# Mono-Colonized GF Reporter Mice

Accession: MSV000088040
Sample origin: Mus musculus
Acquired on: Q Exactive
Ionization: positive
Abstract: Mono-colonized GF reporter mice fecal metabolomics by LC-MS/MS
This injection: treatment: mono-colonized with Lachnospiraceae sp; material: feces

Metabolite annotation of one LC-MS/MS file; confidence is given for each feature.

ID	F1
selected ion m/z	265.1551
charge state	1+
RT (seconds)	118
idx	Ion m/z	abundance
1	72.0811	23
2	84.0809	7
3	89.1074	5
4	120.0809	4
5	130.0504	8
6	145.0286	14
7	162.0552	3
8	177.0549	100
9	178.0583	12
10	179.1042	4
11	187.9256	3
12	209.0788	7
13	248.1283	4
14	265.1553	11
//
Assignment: Best structure, with high confidence: Feruloylputrescine, COc1cc(C=CC(=O)NCCCCN)ccc1O (C14H20N2O3, [M+H]+). Estimated probability 0.95.
Chance of each structure for C14H20N2O3 [M+H]+: Feruloylputrescine, COc1cc(C=CC(=O)NCCCCN)ccc1O 0.95; none of these 0.05
Fragment ions: 72.0811 = C4H10N+ from *CCCCN; 84.0809 = C5H10N+; 89.1074 = C4H13N2+ from *NCCCCN; 120.0809 = C8H10N+; 130.0504 = C5H8NO3+; 145.0286 = C9H5O2+; 177.0549 = C10H9O3+ feruloyl acylium; 248.1283 = C14H18NO3+; 265.1553 = precursor

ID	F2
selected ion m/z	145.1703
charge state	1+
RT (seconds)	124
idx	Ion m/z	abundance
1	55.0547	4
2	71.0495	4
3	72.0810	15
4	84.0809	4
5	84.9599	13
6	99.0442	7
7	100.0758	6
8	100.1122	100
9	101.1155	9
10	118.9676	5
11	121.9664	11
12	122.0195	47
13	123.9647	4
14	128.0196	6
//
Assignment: C8H21N2+; most likely C8H20N2 as [M+H]+. No structure assigned. Likely class: Organonitrogen compounds. Estimated probability 0.93.
Fragment ions: 72.0810 = C4H10N+; 100.1122 = C6H14N+

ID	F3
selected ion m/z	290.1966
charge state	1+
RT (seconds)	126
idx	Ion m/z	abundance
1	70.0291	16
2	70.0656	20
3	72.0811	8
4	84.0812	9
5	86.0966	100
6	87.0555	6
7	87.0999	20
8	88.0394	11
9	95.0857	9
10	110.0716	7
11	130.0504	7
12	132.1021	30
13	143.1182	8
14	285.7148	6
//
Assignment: The ion is C14H28NO5+. Likely class: Carboxylic acids and derivatives. Estimated probability 0.94.
Fragment ions: 70.0291 = C3H4NO+; 70.0656 = C4H8N+; 72.0811 = C4H10N+; 84.0812 = C5H10N+; 86.0966 = C5H12N+; 88.0394 = C3H6NO2+; 95.0857 = C7H11+; 130.0504 = C5H8NO3+; 132.1021 = C6H14NO2+

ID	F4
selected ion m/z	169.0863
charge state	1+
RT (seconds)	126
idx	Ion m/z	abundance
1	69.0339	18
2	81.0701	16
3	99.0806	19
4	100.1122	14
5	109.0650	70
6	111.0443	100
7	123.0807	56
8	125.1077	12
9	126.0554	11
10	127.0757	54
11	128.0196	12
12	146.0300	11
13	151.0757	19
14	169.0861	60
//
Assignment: The ion is C9H13O3+. Estimated probability 1.00.
Chance of each structure for C9H12O3 [M+H]+: 3-methyl-2-(3-oxobutyl)-2H-furan-5-one, CC(=O)CCC1OC(=O)C=C1C 0.07; Epoxyoxophorone, CC1(C)CC(=O)C2OC2(C)C1=O 0.04; 2-(3-oxobutyl)cyclopentane-1,3-dione, CC(=O)CCC1C(=O)CCC1=O 0.03; CC(=O)CCC1=C(C)COC1=O (in silico) 0.03; none of these 0.83
Fragment ions: 69.0339 = C4H5O+; 81.0701 = C6H9+; 99.0806 = C6H11O+; 109.0650 = C7H9O+; 111.0443 = C6H7O2+; 123.0807 = C8H11O+; 127.0757 = C7H11O2+; 151.0757 = C9H11O2+; 169.0861 = precursor

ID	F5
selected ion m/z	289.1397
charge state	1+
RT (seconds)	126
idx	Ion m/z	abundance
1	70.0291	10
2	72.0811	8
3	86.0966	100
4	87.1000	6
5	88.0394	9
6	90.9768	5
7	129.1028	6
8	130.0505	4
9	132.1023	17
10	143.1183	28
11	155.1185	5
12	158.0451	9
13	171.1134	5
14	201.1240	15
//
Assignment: C12H21N2O6+; most likely C12H20N2O6 as [M+H]+. No structure assigned. Estimated probability 0.96.
Fragment ions: 70.0291 = C3H4NO+; 72.0811 = C4H10N+; 86.0966 = C5H12N+; 88.0394 = C3H6NO2+; 129.1028 = C6H13N2O+; 130.0505 = C5H8NO3+; 132.1023 = C6H14NO2+; 143.1183 = C7H15N2O+; 155.1185 = C8H15N2O+; 158.0451 = C6H8NO4+; 171.1134 = C8H15N2O2+; 201.1240 = C9H17N2O3+
